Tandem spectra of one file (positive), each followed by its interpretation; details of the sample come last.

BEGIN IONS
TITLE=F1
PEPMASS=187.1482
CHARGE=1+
187.148 100 precursor
145.101 17 C11H13+ loss of C3H6
172.125 17 C13H16+•
159.117 8 C12H15+ loss of C2H4
157.101 4 C12H13+ loss of C2H6
123.117 3 C9H15+ loss of C5H4
109.101 3 C8H13+ loss of C6H6
109.065 3
81.070 3 C6H9+
131.086 2 C10H11+ loss of C4H8
127.076 2
143.086 2 C11H11+ loss of C3H8
133.101 2 C10H13+ loss of C4H6
127.112 2
159.081 2
95.086 2 C7H11+ loss of C7H8
158.109 1
105.070 1 C8H9+ loss of C6H10
119.085 1 C9H11+ loss of C5H8
117.070 1 C9H9+ loss of C5H10
85.065 1
155.107 1
END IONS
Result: The ion is C14H19+. Retention time: 498 s.

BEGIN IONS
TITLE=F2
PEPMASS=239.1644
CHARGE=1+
151.076 100 C9H11O2+ loss of C5H12O
121.101 67
163.112 66 C11H15O+ loss of C3H8O2
137.096 47 C9H13O+
179.107 42 C11H15O2+ loss of C3H8O
161.133 42 C12H17+ loss of C2H6O3
203.143 35 C14H19O+ loss of 2 H2O
179.143 34 C12H19O+ loss of C2H4O2
123.081 33
119.086 33 C9H11+
239.165 32 precursor
221.154 32 C14H21O2+ loss of H2O
109.065 32 C7H9O+
135.117 30 C10H15+
159.117 21
109.101 21 C8H13+
133.101 21 C10H13+
107.086 20 C8H11+
161.096 18 C11H13O+ loss of C3H10O2
95.086 17 C7H11+
175.148 17 C13H19+ loss of CH2O2 + H2O
83.086 16 C6H11+
END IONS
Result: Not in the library, but it fragments like Walleminone (C=C1CC(O)C(O)C(C)C(=O)CC2C1CC2(C)C) offset by -14.0157 = -CH2. That gives C14H22O3 ([M+H]+). Reads as one CH2 fewer (demethylated form or lower homolog). The scaffold is a hypothesis. Retention time: 530 s.

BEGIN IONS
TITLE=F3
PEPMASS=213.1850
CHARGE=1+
137.133 100 C10H17+ loss of C3H8O2
123.117 65 C9H15+ loss of C4H10O2
177.164 62 C13H21+ loss of 2 H2O
121.101 61
95.086 49 C7H11+
135.117 48 C10H15+ loss of C3H10O2
107.086 40 C8H11+
109.101 38 C8H13+
81.070 30 C6H9+
83.086 23 C6H11+
97.101 20 C7H13+
213.185 17 precursor
125.096 17 C8H13O+ loss of C5H12O
153.128 13 C10H17O+ loss of C3H8O
85.065 12 C5H9O+
151.148 12 C11H19+ loss of C2H6O2
113.096 11 C7H13O+
93.070 11 C7H9+
111.080 11 C7H11O+
195.175 9 C13H23O+ loss of H2O
139.112 8 C9H15O+ loss of C4H10O
127.112 7 C8H15O+ loss of C5H10O
END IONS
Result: Likely formula C13H24O2 ([M+H]+, ion C13H25O2+). Retention time: 549 s.

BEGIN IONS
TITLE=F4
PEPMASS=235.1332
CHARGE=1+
235.133 100 precursor
175.112 58 C12H15O+ loss of C2H4O2
161.096 36 C11H13O+ loss of C3H6O2
217.122 34 C14H17O2+ loss of H2O
133.101 31 C10H13+
203.107 29
123.080 29
147.081 28 C10H11O+ loss of C4H8O2
147.117 28 C11H15+ loss of C3H4O3
193.122 27
119.086 26 C9H11+
175.075 25 C11H11O2+ loss of C3H8O
189.127 24 C13H17O+ loss of CH2O2
157.101 21 C12H13+ loss of C2H6O3
105.070 18 C8H9+
107.086 16 C8H11+
177.091 16 C11H13O2+ loss of C3H6O
161.060 16
131.086 15 C10H11+
177.127 15 C12H17O+ loss of C2H2O2
175.148 15
171.117 14 C13H15+ loss of CH2O2 + H2O
END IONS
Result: Level 3: related to the [M+H]+ ion of Eremofortin B, C=C(C)C1CC2(C)C(=CC1=O)C1OC1C(O)C2C, with -CH2 (-14.0157 Da). That gives C14H18O3 ([M+H]+). Treat the relationship as a lead only. Retention time: 504 s.

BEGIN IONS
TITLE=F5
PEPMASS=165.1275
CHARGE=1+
107.086 100 C8H11+ loss of C3H6O
165.128 91 precursor
123.081 56
123.117 47 C9H15+ loss of C2H2O
147.081 37
119.086 29 C9H11+ loss of C2H6O
147.117 26 C11H15+ loss of H2O
105.070 25 C8H9+ loss of C3H8O
121.101 23
95.086 21 C7H11+ loss of C4H6O
95.049 20 C6H7O+ loss of C5H10
109.065 18 C7H9O+ loss of C4H8
81.070 14 C6H9+ loss of C5H8O
109.101 12 C8H13+ loss of C3H4O
91.054 10 C7H7+ loss of C4H10O
137.096 10 C9H13O+ loss of C2H4
93.070 9 C7H9+ loss of C4H8O
79.054 6 C6H7+ loss of C5H10O
150.068 4
END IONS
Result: The ion is C11H17O+. Retention time: 523 s.

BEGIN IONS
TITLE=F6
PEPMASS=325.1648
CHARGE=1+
233.117 100 C14H17O3+ loss of C3H8O3
265.144 83 C15H21O4+ loss of C2H4O2
205.123 56 C13H17O2+
123.081 56
325.166 56 precursor
293.139 54 C16H21O5+ loss of CH4O
247.133 49 C15H19O3+ loss of C2H6O3
187.112 47 C13H15O+
215.107 44 C14H15O2+
159.117 41 C12H15+
109.065 38 C7H9O+
173.096 37 C12H13O+
97.065 36 C6H9O+
275.128 34 C16H19O4+ loss of CH6O2
191.107 34 C12H15O2+
119.086 33 C9H11+
133.101 32 C10H13+
95.086 32 C7H11+
219.138 31 C14H19O2+
121.101 31
145.101 30 C11H13+
107.086 30 C8H11+
END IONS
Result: Likely formula C17H24O6 ([M+H]+, ion C17H25O6+). Retention time: 479 s.

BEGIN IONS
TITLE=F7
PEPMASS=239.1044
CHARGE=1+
239.104 100 precursor
151.076 95 C9H11O2+ loss of C5H5Na
179.107 70 C11H15O2+ loss of C3HNa
137.096 69 C9H13O+
123.081 60
121.101 54
109.101 47 C8H13+
119.086 38 C9H11+
221.154 38
109.065 37 C7H9O+
161.133 36
89.060 35
95.086 32 C7H11+
165.091 30 C10H13O2+ loss of C4H3Na
163.112 29 C11H15O+ loss of C3HNaO
161.096 29 C11H13O+ loss of C3H3NaO
179.143 27
133.101 27 C10H13+
107.086 24 C8H11+
135.117 23 C10H15+
111.081 23 C7H11O+
151.112 22 C10H15O+ loss of C4HNaO
END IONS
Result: The ion is C14H16NaO2+. Another ion of the same compound would help confirm this. Retention time: 536 s.

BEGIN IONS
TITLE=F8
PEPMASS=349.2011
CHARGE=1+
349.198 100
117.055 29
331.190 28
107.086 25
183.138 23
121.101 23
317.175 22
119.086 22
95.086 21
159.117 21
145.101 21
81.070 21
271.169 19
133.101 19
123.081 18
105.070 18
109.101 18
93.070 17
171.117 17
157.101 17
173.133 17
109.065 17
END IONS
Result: Not annotated. Retention time: 569 s.

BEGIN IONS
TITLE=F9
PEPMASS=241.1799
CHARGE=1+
107.086 100 C8H11+
123.117 98 C9H15+
165.128 73 C11H17O+ loss of C3H8O2
125.096 54 C8H13O+
147.117 39 C11H15+ loss of C3H10O3
123.081 37
183.138 35 C11H19O2+ loss of C3H6O
121.101 33
223.108 20
187.148 19 C14H19+ loss of 3 H2O
223.169 16 C14H23O2+ loss of H2O
119.086 15 C9H11+
145.101 13 C11H13+ loss of C3H12O3
163.112 13 C11H15O+ loss of C3H10O2
81.070 12 C6H9+
205.159 12 C14H21O+ loss of 2 H2O
109.101 12 C8H13+
137.096 11 C9H13O+
135.117 10 C10H15+
95.086 9 C7H11+
163.087 9
111.080 8 C7H11O+
END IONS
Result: The ion is C14H25O3+. Retention time: 507 s.

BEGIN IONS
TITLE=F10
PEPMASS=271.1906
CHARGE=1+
149.133 100 C11H17+
109.101 83 C8H13+
189.164 33 C14H21+ loss of CH6O4
217.159 31 C15H21O+ loss of 3 H2O
119.086 26 C9H11+
107.086 26 C8H11+
95.086 24 C7H11+
115.075 21 C6H11O2+
133.101 19 C10H13+
235.169 18 C15H23O2+ loss of 2 H2O
121.101 17
253.179 16 C15H25O3+ loss of H2O
135.080 15 C9H11O+
83.086 15 C6H11+
137.096 15 C9H13O+
97.065 14 C6H9O+
193.122 14 C12H17O2+ loss of C3H10O2
123.080 14
175.112 14 C12H15O+ loss of C3H12O3
159.117 12 C12H15+
123.117 12 C9H15+
125.096 12 C8H13O+
END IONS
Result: Likely formula C15H26O4 ([M+H]+, ion C15H27O4+). Retention time: 470 s.

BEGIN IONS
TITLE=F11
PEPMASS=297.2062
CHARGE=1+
123.080 100
239.164 55 C14H23O3+ loss of C3H6O
163.112 38 C11H15O+
125.096 36 C8H13O+
113.060 35 C6H9O2+
132.044 32
109.101 32 C8H13+
221.154 27 C14H21O2+ loss of C3H8O2
121.101 17
203.143 16 C14H19O+ loss of C3H10O3
111.081 16 C7H11O+
181.122 14 C11H17O2+
107.086 13 C8H11+
161.133 9 C12H17+
159.117 9 C12H15+
219.138 8 C14H19O2+ loss of C3H10O2
145.101 8 C11H13+
153.091 7 C9H13O2+
137.096 7 C9H13O+
83.086 7 C6H11+
95.086 7 C7H11+
261.185 7 C17H25O2+ loss of 2 H2O
END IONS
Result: Best ion formula, uncertain: C17H29O4+. Retention time: 572 s.

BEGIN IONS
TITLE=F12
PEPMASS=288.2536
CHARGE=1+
88.076 100 C4H10NO+
227.201 54 C14H27O2+ loss of C2H7NO
288.254 37 precursor
106.086 34 C4H12NO2+
239.164 13
221.154 7
95.086 4 C7H11+
END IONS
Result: Likely formula C16H33NO3 ([M+H]+, ion C16H34NO3+). Class: Fatty Acyls. Retention time: 564 s.

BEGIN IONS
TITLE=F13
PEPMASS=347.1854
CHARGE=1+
347.184 100 precursor
329.174 19
287.164 18 C18H23O3+ loss of C2H4O2
213.164 17 C16H21+
171.117 17 C13H15+
159.117 16 C12H15+
145.101 16 C11H13+
95.086 16 C7H11+
107.086 15 C8H11+
121.101 15
269.154 15 C18H21O2+ loss of C2H6O3
329.212 14
119.086 14 C9H11+
123.081 13
131.086 13 C10H11+
133.101 13 C10H13+
255.175 13 C18H23O+ loss of C2H4O4
93.070 13 C7H9+
105.070 13 C8H9+
81.070 12 C6H9+
315.159 12
157.102 12 C12H13+
END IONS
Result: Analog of 4-acetyloxy-8-(3-oxo-2-pent-2-enylcyclopenten-1-yl)octanoic acid (CCC=CCC1=C(CCCCC(CCC(=O)O)OC(C)=O)CCC1=O); mass difference -4.0313, -H4. That gives C20H26O5 ([M+H]+). The formula is firmer than the structure. Retention time: 570 s.

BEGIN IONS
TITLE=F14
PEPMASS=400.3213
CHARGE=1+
400.322 100 precursor
302.248 27 C20H32NO+ loss of C6H10O
382.311 20 C26H40NO+ loss of H2O
351.144 6
107.086 6 C8H11+
95.086 6 C7H11+
81.070 6 C6H9+
305.139 5
333.134 5
93.070 5 C7H9+
365.158 5
245.117 4
105.070 4 C8H9+
159.117 4 C12H15+
119.086 4 C9H11+
133.101 4 C10H13+
145.101 4 C11H13+
109.101 4 C8H13+
121.101 4
171.117 4 C13H15+
383.167 4
291.123 4
END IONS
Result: The ion is C26H42NO2+. Retention time: 462 s.

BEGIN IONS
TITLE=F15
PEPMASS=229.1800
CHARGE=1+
155.143 100 C10H19O+ loss of C3H6O2
197.154 92 C12H21O2+ loss of CH4O
141.091 75 C8H13O2+ loss of C5H12O
123.080 41
137.133 40 C10H17+ loss of C3H8O3
95.086 37 C7H11+
169.159 20 C11H21O+ loss of C2H4O2
81.070 12 C6H9+
83.086 11 C6H11+
151.148 11 C11H19+ loss of C2H6O3
109.101 8 C8H13+
109.065 7 C7H9O+
99.081 6 C6H11O+
127.112 5 C8H15O+
183.117 5
139.112 5
END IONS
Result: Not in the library, but it fragments like Methyl jasmonate (CCC=CCC1C(=O)CCC1CC(=O)OC) offset by +4.0313 = +H4. Ion C13H25O3+, neutral C13H24O3. The link is tentative. Retention time: 574 s.

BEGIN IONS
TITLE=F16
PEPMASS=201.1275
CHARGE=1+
201.127 100 precursor
186.104 83 C13H14O+•
159.117 14 C12H15+ loss of C2H2O
141.127 5
119.086 4 C9H11+ loss of C5H6O
143.086 3 C11H11+ loss of C3H6O
183.117 3 C14H15+ loss of H2O
END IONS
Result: The ion is C14H17O+. Retention time: 560 s.

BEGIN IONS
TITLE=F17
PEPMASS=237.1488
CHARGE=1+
179.107 100 C11H15O2+ loss of C3H6O
219.138 92 C14H19O2+ loss of H2O
237.148 70 precursor
137.096 64 C9H13O+
123.081 60
177.128 54 C12H17O+ loss of C2H4O2
177.091 48 C11H13O2+ loss of C3H8O
159.117 46 C12H15+ loss of C2H6O3
125.096 38 C8H13O+
107.086 35 C8H11+
97.028 30
121.101 30
149.096 27 C10H13O+ loss of C4H8O2
139.075 26 C8H11O2+ loss of C6H10O
161.096 25 C11H13O+ loss of C3H8O2
109.065 24 C7H9O+
135.081 24 C9H11O+
133.101 23 C10H13+
131.086 23 C10H11+
119.086 22 C9H11+
135.117 21 C10H15+
191.143 21 C13H19O+ loss of CH2O2
END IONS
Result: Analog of Eremofortin B (C=C(C)C1CC2(C)C(=CC1=O)C1OC1C(O)C2C); mass difference -12.0000, -C. Likely C14H20O3, observed as [M+H]+. The link is tentative. Retention time: 462 s.

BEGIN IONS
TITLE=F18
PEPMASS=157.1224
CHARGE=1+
111.117 100 C8H15+ loss of CH2O2
139.112 33 C9H15O+ loss of H2O
121.101 13
97.101 12 C7H13+ loss of C2H4O2
97.065 9 C6H9O+ loss of C3H8O
83.086 9 C6H11+ loss of C3H6O2
157.122 8 precursor
95.086 8 C7H11+ loss of C2H6O2
93.070 5 C7H9+ loss of C2H8O2
81.070 5 C6H9+ loss of C3H8O2
END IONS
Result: Likely formula C9H16O2 ([M+H]+, ion C9H17O2+). Retention time: 476 s.
Possible structures for C9H16O2 [M+H]+ (probability): 3-Methyl-4-octanolide, CCCCC1OC(=O)CC1C (18%); 4,4-dimethyl-5-propan-2-yloxolan-2-one, CC(C)C1OC(=O)CC1(C)C (6%); 4-butyl-4-methyloxolan-2-one, CCCCC1(C)COC(=O)C1 (5%); not listed (71%)

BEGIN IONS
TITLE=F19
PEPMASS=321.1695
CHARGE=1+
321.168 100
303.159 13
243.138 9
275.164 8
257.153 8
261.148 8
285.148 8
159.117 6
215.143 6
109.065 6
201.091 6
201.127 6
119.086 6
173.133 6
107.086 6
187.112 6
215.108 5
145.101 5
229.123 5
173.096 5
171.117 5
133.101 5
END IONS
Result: Unassigned. Retention time: 467 s.

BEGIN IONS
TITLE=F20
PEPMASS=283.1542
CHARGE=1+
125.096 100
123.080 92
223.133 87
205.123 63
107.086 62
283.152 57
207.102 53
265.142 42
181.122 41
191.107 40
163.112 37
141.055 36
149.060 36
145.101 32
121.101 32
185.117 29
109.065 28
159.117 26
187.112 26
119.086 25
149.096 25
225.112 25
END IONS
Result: No confident match or formula. Retention time: 481 s.

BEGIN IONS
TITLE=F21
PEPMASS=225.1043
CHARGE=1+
109.101 100 C8H13+
143.026 75 C8H8K+ loss of C6H10
189.127 43
171.117 34 C13H15+ loss of CH3K
147.117 31 C11H15+ loss of C3H3K
169.042 29 C10H10K+ loss of C4H8
225.105 29 precursor
165.091 29
180.175 22
147.081 20
119.086 20 C9H11+
121.101 19
207.093 18
107.086 17 C8H11+
123.080 16
207.138 15
165.128 14
165.046 14
105.070 13 C8H9+
151.076 13
123.117 13 C9H15+
95.086 13 C7H11+
END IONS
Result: The ion is C14H18K+. Another ion of the same compound would help confirm this. Retention time: 495 s.

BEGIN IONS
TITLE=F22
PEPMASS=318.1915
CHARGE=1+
269.139 100 C14H21O5+ loss of CH7NO
237.113 76 C13H17O4+ loss of C2H11NO2
195.102 73
209.117 15 C12H17O3+
167.107 11 C10H15O2+
177.091 11
149.096 9 C10H13O+
205.086 6 C12H13O3+
107.086 5 C8H11+
END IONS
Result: Likely formula C15H24O6 ([M+NH4]+, ion C15H28NO6+). Retention time: 541 s.

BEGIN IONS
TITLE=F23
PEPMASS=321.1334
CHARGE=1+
217.050 100 C12H9O4+
289.107 52 C16H17O5+ loss of CH4O
321.132 26 precursor
303.159 12
243.138 7 C16H19O2+ loss of CH2O4
275.164 7
261.149 6
257.154 6
215.143 5 C15H19O+
285.149 5
145.101 5 C11H13+
173.096 5 C12H13O+
201.128 5 C14H17O+
159.117 5 C12H15+
173.133 4 C13H17+
109.065 4 C7H9O+
107.086 4 C8H11+
119.086 4 C9H11+
201.091 4 C13H13O2+
END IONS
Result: Likely formula C17H20O6 ([M+H]+, ion C17H21O6+). Retention time: 459 s.

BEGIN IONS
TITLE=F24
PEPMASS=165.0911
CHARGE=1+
165.091 100 precursor
147.080 80 C10H11O+ loss of H2O
123.080 25
119.086 24 C9H11+ loss of CH2O2
91.054 4 C7H7+ loss of C3H6O2
95.086 4 C7H11+ loss of C3H2O2
105.070 4 C8H9+ loss of C2H4O2
END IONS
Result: The ion is C10H13O2+. Retention time: 480 s.

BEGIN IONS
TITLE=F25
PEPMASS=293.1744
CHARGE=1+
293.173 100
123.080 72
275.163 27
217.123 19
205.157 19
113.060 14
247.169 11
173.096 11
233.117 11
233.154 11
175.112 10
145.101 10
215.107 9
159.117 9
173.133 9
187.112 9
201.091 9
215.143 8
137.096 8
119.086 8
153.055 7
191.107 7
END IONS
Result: Unassigned. Retention time: 468 s.

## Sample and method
Source given for the study: environmental samples
Acquired on: Q Exactive
Run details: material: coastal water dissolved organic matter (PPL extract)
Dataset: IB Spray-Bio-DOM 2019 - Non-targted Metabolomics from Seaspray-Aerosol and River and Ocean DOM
